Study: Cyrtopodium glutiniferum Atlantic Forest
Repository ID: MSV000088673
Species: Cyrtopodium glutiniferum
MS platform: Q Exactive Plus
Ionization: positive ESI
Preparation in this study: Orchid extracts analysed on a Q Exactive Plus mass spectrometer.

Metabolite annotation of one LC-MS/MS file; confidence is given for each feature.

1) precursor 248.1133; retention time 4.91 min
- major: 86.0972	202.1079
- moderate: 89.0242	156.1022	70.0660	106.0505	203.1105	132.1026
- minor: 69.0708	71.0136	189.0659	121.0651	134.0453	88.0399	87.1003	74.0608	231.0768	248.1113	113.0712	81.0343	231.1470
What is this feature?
Ion C10H18NO6+, likely [M+H]+ of C10H17NO6; structure open. Likely class: Carboxylic acids and derivatives. Confidence 0.95.
Assigned peaks: 69.0708: C5H9+; 70.0660: C4H8N+; 71.0136: C3H3O2+; 74.0608: C3H8NO+; 86.0972: C5H12N+; 88.0399: C3H6NO2+; 89.0242: C3H5O3+; 106.0505: C3H8NO3+; 121.0651: C8H9O+; 132.1026: C6H14NO2+; 134.0453: C4H8NO4+; 156.1022: C8H14NO2+; 202.1079: C9H16NO4+; 248.1113: precursor
Candidates for C10H17NO6 [M+H]+, with the chance of each: CCC(C)C(NC(=O)CC(O)C(=O)O)C(=O)O 0.20; none of these 0.80

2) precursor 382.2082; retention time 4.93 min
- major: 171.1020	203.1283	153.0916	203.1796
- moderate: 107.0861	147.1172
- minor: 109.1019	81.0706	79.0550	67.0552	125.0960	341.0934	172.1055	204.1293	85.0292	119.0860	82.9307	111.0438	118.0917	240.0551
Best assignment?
Ion C16H32NO9+, likely [M+NH4]+ of C16H28O9; structure open. Confidence 0.95.
Assigned peaks: 67.0552: C5H7+; 79.0550: C6H7+; 81.0706: C6H9+; 85.0292: C4H5O2+; 107.0861: C8H11+; 109.1019: C8H13+; 119.0860: C9H11+; 125.0960: C8H13O+; 147.1172: C11H15+; 153.0916: C9H13O2+; 171.1020: C9H15O3+; 203.1283: C10H19O4+; 203.1796: C15H23+

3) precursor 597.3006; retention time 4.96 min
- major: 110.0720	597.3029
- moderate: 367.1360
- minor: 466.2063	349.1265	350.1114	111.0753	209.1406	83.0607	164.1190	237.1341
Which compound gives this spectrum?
No annotation.

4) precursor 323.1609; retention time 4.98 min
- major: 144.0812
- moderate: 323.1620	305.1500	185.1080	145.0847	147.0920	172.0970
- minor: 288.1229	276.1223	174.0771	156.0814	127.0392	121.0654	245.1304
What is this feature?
Ion C16H23N2O5+, likely [M+H]+ of C16H22N2O5; structure open. Confidence 0.94.
Assigned peaks: 144.0812: C10H10N+; 147.0920: C9H11N2+; 172.0970: C8H14NO3+; 174.0771: C7H12NO4+; 185.1080: C12H13N2+; 323.1620: precursor
Candidates for C16H22N2O5 [M+H]+, with the chance of each: OCC1OC(O)C(NCCc2c[nH]c3ccccc23)C(O)C1O (in silico) 0.07; NCCc1cn(C2OC(CO)C(O)C(O)C2O)c2ccccc12 0.06; OCC1OC(NCCc2c[nH]c3ccccc23)C(O)C(O)C1O (in silico) 0.03; none of these 0.84

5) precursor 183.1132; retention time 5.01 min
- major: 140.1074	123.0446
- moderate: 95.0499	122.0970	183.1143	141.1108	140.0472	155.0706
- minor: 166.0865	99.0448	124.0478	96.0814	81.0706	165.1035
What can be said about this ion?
Ion C9H15N2O2+, likely [M+H]+ of C9H14N2O2; structure open. Confidence 0.77.
Assigned peaks: 95.0499: C6H7O+; 96.0814: C6H10N+; 99.0448: C5H7O2+; 122.0970: C8H12N+; 123.0446: C7H7O2+; 140.1074: C8H14NO+; 166.0865: C9H12NO2+; 183.1143: precursor

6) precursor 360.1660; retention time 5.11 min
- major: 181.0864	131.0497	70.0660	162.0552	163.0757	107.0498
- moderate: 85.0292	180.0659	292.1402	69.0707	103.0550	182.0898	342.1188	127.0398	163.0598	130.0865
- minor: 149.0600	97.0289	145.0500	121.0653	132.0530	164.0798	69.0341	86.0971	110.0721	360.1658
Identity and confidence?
Composition C16H26NO8+; not identified further. Confidence 1.00.
Assigned peaks: 69.0341: C4H5O+; 69.0707: C5H9+; 85.0292: C4H5O2+; 97.0289: C5H5O2+; 103.0550: C8H7+; 107.0498: C7H7O+; 121.0653: C8H9O+; 127.0398: C6H7O3+; 131.0497: C9H7O+; 145.0500: C6H9O4+; 149.0600: C9H9O2+; 162.0552: C9H8NO2+; 163.0757: C10H11O2+; 180.0659: C9H10NO3+; 181.0864: C10H13O3+; 292.1402: C12H22NO7+; 360.1658: precursor

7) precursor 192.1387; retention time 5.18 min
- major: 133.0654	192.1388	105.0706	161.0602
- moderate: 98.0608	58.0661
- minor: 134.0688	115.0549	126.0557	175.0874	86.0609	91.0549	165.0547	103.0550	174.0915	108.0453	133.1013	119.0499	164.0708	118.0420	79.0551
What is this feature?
Composition C12H18NO+; not identified further. Confidence 0.99.
Assigned peaks: 58.0661: C3H8N+; 86.0609: C4H8NO+; 91.0549: C7H7+; 98.0608: C5H8NO+; 103.0550: C8H7+; 105.0706: C8H9+; 115.0549: C9H7+; 133.0654: C9H9O+; 192.1388: precursor

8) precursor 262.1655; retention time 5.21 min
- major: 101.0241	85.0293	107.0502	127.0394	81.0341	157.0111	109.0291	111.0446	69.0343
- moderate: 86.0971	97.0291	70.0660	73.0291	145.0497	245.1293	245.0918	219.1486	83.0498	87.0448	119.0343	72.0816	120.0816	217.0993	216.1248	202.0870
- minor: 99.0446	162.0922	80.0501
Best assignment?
Composition C12H24NO5+; not identified further. Confidence 0.96.
Assigned peaks: 69.0343: C4H5O+; 73.0291: C3H5O2+; 81.0341: C5H5O+; 83.0498: C5H7O+; 85.0293: C4H5O2+; 87.0448: C4H7O2+; 97.0291: C5H5O2+; 99.0446: C5H7O2+; 101.0241: C4H5O3+; 107.0502: C7H7O+; 109.0291: C6H5O2+; 111.0446: C6H7O2+; 119.0343: C4H7O4+; 127.0394: C6H7O3+; 145.0497: C6H9O4+; 162.0922: C10H12NO+; 216.1248: C10H18NO4+

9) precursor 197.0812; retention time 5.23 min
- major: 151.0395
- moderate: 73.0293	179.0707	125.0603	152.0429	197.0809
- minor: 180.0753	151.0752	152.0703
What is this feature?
Composition C10H13O4+; not identified further. Likely class: Organooxygen compounds. Confidence 1.00.
Assigned peaks: 73.0293: C3H5O2+; 125.0603: C7H9O2+; 151.0395: C8H7O3+; 179.0707: C10H11O3+; 197.0809: precursor

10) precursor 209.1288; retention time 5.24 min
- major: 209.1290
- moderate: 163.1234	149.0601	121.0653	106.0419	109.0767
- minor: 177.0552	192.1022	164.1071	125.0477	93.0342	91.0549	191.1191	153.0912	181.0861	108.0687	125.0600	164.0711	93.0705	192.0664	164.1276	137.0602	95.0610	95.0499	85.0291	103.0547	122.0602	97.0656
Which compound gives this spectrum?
Composition C11H17N2O2+; not identified further. Confidence 0.99.
Assigned peaks: 85.0291: C4H5O2+; 91.0549: C7H7+; 93.0342: C6H5O+; 93.0705: C7H9+; 95.0499: C6H7O+; 95.0610: C5H7N2+; 97.0656: C6H9O+; 103.0547: C8H7+; 106.0419: C7H6O+•; 108.0687: C6H8N2+•; 109.0767: C6H9N2+; 121.0653: C8H9O+; 122.0602: C7H8NO+; 125.0477: C6H7NO2+•; 125.0600: C7H9O2+; 137.0602: C8H9O2+; 149.0601: C9H9O2+; 153.0912: C9H13O2+; 163.1234: C10H15N2+; 164.0711: C9H10NO2+; 164.1071: C10H14NO+; 191.1191: C11H15N2O+; 192.1022: C11H14NO2+; 209.1290: precursor

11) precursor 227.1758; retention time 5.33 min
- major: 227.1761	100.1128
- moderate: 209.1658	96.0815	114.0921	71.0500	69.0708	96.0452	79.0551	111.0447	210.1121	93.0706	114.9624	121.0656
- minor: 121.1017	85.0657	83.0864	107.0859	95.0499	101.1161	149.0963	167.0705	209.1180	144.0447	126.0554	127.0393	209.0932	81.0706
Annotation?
Tentative composition C12H23N2O2+. Confidence 0.82.
Assigned peaks: 69.0708: C5H9+; 71.0500: C4H7O+; 79.0551: C6H7+; 81.0706: C6H9+; 83.0864: C6H11+; 85.0657: C5H9O+; 93.0706: C7H9+; 95.0499: C6H7O+; 96.0452: C5H6NO+; 96.0815: C6H10N+; 100.1128: C6H14N+; 107.0859: C8H11+; 111.0447: C6H7O2+; 114.0921: C6H12NO+; 121.0656: C8H9O+; 121.1017: C9H13+; 126.0554: C6H8NO2+; 149.0963: C10H13O+; 209.1658: C12H21N2O+; 227.1761: precursor

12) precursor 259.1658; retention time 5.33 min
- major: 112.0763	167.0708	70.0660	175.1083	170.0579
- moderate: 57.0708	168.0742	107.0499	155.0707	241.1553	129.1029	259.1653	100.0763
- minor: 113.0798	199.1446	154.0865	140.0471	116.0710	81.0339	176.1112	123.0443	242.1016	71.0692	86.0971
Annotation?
Composition C12H23N2O4+; not identified further. Likely class: Carboxylic acids and derivatives. Confidence 0.99.
Assigned peaks: 57.0708: C4H9+; 70.0660: C4H8N+; 81.0339: C5H5O+; 86.0971: C5H12N+; 100.0763: C5H10NO+; 107.0499: C7H7O+; 112.0763: C6H10NO+; 116.0710: C5H10NO2+; 123.0443: C7H7O2+; 129.1029: C6H13N2O+; 154.0865: C8H12NO2+; 155.0707: C8H11O3+; 167.0708: C9H11O3+; 170.0579: C8H10O4+•; 175.1083: C7H15N2O3+; 199.1446: C10H19N2O2+; 241.1553: C12H21N2O3+; 259.1653: precursor

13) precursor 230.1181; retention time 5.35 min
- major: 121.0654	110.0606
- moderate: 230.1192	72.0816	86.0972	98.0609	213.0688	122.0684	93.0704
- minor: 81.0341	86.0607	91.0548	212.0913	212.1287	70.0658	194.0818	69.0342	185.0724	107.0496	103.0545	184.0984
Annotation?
Composition C14H16NO2+; not identified further. Confidence 0.99.
Assigned peaks: 69.0342: C4H5O+; 70.0658: C4H8N+; 72.0816: C4H10N+; 81.0341: C5H5O+; 86.0607: C4H8NO+; 91.0548: C7H7+; 93.0704: C7H9+; 98.0609: C5H8NO+; 107.0496: C7H7O+; 110.0606: C6H8NO+; 121.0654: C8H9O+; 230.1192: precursor

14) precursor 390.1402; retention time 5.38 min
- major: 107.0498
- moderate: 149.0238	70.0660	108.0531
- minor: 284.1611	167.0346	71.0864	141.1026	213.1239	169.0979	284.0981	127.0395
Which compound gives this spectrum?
Ion C16H24NO10+, likely [M+NH4]+ of C16H20O10; structure open. Confidence 0.97.
Assigned peaks: 71.0864: C5H11+; 107.0498: C7H7O+; 149.0238: C8H5O3+; 167.0346: C8H7O4+
Candidates for C16H20O10 [M+NH4]+, with the chance of each: O=C(O)CC(=O)OCC1OC(Oc2ccccc2CO)C(O)C(O)C1O (in silico) 0.14; none of these 0.86

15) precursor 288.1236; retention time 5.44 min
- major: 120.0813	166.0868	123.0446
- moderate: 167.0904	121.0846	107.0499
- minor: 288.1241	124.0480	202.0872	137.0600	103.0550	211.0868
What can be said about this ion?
Ion C16H18NO4+, likely [M+H]+ of C16H17NO4; structure open. Likely class: Carboxylic acids and derivatives. Confidence 0.98.
Assigned peaks: 107.0499: C7H7O+; 120.0813: C8H10N+; 123.0446: C7H7O2+; 166.0868: C9H12NO2+; 202.0872: C12H12NO2+; 288.1241: precursor

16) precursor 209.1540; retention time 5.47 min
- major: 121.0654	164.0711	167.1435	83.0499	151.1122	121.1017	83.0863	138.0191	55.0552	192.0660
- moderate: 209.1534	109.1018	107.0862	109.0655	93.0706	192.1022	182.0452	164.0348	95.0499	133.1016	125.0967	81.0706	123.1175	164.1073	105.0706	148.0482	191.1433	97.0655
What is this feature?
Composition C13H21O2+; not identified further. Confidence 1.00.
Assigned peaks: 55.0552: C4H7+; 81.0706: C6H9+; 83.0499: C5H7O+; 83.0863: C6H11+; 93.0706: C7H9+; 95.0499: C6H7O+; 97.0655: C6H9O+; 105.0706: C8H9+; 107.0862: C8H11+; 109.0655: C7H9O+; 109.1018: C8H13+; 121.0654: C8H9O+; 121.1017: C9H13+; 123.1175: C9H15+; 125.0967: C8H13O+; 133.1016: C10H13+; 151.1122: C10H15O+; 167.1435: C11H19O+; 191.1433: C13H19O+; 209.1534: precursor

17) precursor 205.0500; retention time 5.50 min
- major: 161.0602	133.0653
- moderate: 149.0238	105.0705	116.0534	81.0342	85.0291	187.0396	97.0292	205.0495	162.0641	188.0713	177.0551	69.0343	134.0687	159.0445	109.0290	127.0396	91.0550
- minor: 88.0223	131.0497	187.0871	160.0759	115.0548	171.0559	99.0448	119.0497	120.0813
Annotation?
Composition C11H9O4+; not identified further. Confidence 1.00.
Assigned peaks: 69.0343: C4H5O+; 81.0342: C5H5O+; 85.0291: C4H5O2+; 91.0550: C7H7+; 97.0292: C5H5O2+; 105.0705: C8H9+; 109.0290: C6H5O2+; 115.0548: C9H7+; 119.0497: C8H7O+; 131.0497: C9H7O+; 133.0653: C9H9O+; 149.0238: C8H5O3+; 159.0445: C10H7O2+; 161.0602: C10H9O2+; 177.0551: C10H9O3+; 187.0396: C11H7O3+; 205.0495: precursor

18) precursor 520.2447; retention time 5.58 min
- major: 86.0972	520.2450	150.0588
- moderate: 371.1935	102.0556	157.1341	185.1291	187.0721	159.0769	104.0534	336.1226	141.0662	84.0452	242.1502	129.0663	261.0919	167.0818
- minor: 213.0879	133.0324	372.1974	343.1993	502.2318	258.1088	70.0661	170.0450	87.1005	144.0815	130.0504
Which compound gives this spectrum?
Ion C21H38N5O8S+, likely [M+H]+ of C21H37N5O8S; structure open. Likely class: Polypeptides. Confidence 1.00.
Assigned peaks: 70.0661: C4H8N+; 84.0452: C4H6NO+; 86.0972: C5H12N+; 102.0556: C4H8NO2+; 104.0534: C4H10NS+; 129.0663: C5H9N2O2+; 130.0504: C5H8NO3+; 133.0324: C5H9O2S+; 141.0662: C6H9N2O2+; 144.0815: C10H10N+; 150.0588: C5H12NO2S+; 157.1341: C8H17N2O+; 159.0769: C6H11N2O3+; 167.0818: C8H11N2O2+; 170.0450: C7H8NO4+; 185.1291: C9H17N2O2+; 187.0721: C7H11N2O4+; 213.0879: C9H13N2O4+; 242.1502: C11H20N3O3+; 343.1993: C15H27N4O5+; 371.1935: C16H27N4O6+; 520.2450: precursor

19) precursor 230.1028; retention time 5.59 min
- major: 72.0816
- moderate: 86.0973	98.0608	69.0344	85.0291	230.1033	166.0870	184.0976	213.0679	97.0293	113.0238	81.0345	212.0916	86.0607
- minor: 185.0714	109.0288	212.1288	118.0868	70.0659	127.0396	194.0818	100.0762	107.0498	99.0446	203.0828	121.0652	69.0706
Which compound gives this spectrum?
Composition C10H16NO5+; not identified further. Confidence 0.98.
Assigned peaks: 69.0344: C4H5O+; 70.0659: C4H8N+; 72.0816: C4H10N+; 81.0345: C5H5O+; 85.0291: C4H5O2+; 86.0607: C4H8NO+; 86.0973: C5H12N+; 97.0293: C5H5O2+; 98.0608: C5H8NO+; 99.0446: C5H7O2+; 100.0762: C5H10NO+; 107.0498: C7H7O+; 109.0288: C6H5O2+; 113.0238: C5H5O3+; 118.0868: C5H12NO2+; 127.0396: C6H7O3+; 166.0870: C9H12NO2+; 184.0976: C9H14NO3+; 194.0818: C10H12NO3+; 230.1033: precursor

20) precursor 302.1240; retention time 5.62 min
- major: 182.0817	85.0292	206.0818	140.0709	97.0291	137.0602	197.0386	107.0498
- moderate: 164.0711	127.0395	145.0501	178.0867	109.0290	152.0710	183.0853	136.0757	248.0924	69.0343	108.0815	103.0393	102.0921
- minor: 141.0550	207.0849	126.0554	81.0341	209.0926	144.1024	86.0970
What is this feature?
Ion C13H20NO7+, likely [M+H]+ of C13H19NO7; structure open. Confidence 0.94.
Assigned peaks: 69.0343: C4H5O+; 81.0341: C5H5O+; 85.0292: C4H5O2+; 86.0970: C5H12N+; 97.0291: C5H5O2+; 102.0921: C5H12NO+; 103.0393: C4H7O3+; 107.0498: C7H7O+; 108.0815: C7H10N+; 109.0290: C6H5O2+; 126.0554: C6H8NO2+; 127.0395: C6H7O3+; 136.0757: C8H10NO+; 137.0602: C8H9O2+; 140.0709: C7H10NO2+; 141.0550: C7H9O3+; 144.1024: C7H14NO2+; 145.0501: C6H9O4+; 152.0710: C8H10NO2+; 164.0711: C9H10NO2+; 178.0867: C10H12NO2+; 182.0817: C9H12NO3+; 206.0818: C11H12NO3+; 248.0924: C13H14NO4+
Candidates for C13H19NO7 [M+H]+, with the chance of each: CCC1=C(C)C(=O)N(C2OC(CO)C(O)C(O)C2O)C1=O 0.15; none of these 0.85

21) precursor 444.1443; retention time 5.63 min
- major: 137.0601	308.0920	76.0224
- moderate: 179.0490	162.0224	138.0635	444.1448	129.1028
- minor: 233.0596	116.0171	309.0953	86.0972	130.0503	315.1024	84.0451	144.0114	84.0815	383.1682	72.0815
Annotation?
C18H25N3O8S, [M+H]+: COc1cc(CNC(CCC(=O)NC(CS)C(=O)NCC(=O)O)C(=O)O)ccc1O or an isomer (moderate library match).
Assigned peaks: 76.0224: C2H6NS+; 84.0451: C4H6NO+; 116.0171: C4H6NOS+; 130.0503: C5H8NO3+; 137.0601: C8H9O2+; 144.0114: C5H6NO2S+; 162.0224: C5H8NO3S+; 179.0490: C5H11N2O3S+; 308.0920: C10H18N3O6S+; 444.1448: precursor

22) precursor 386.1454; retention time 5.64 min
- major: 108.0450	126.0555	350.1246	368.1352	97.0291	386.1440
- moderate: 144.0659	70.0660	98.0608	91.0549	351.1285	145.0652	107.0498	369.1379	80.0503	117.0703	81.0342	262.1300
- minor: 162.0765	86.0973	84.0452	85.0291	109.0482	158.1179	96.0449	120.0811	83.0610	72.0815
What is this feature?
Ion C17H24NO9+, likely [M+H]+ of C17H23NO9; structure open. Confidence 0.96.
Assigned peaks: 70.0660: C4H8N+; 72.0815: C4H10N+; 80.0503: C5H6N+; 81.0342: C5H5O+; 84.0452: C4H6NO+; 85.0291: C4H5O2+; 86.0973: C5H12N+; 91.0549: C7H7+; 96.0449: C5H6NO+; 97.0291: C5H5O2+; 98.0608: C5H8NO+; 107.0498: C7H7O+; 108.0450: C6H6NO+; 117.0703: C9H9+; 120.0811: C8H10N+; 126.0555: C6H8NO2+; 144.0659: C6H10NO3+; 145.0652: C10H9O+; 158.1179: C8H16NO2+; 162.0765: C6H12NO4+; 262.1300: C11H20NO6+; 350.1246: C17H20NO7+; 368.1352: C17H22NO8+; 386.1440: precursor
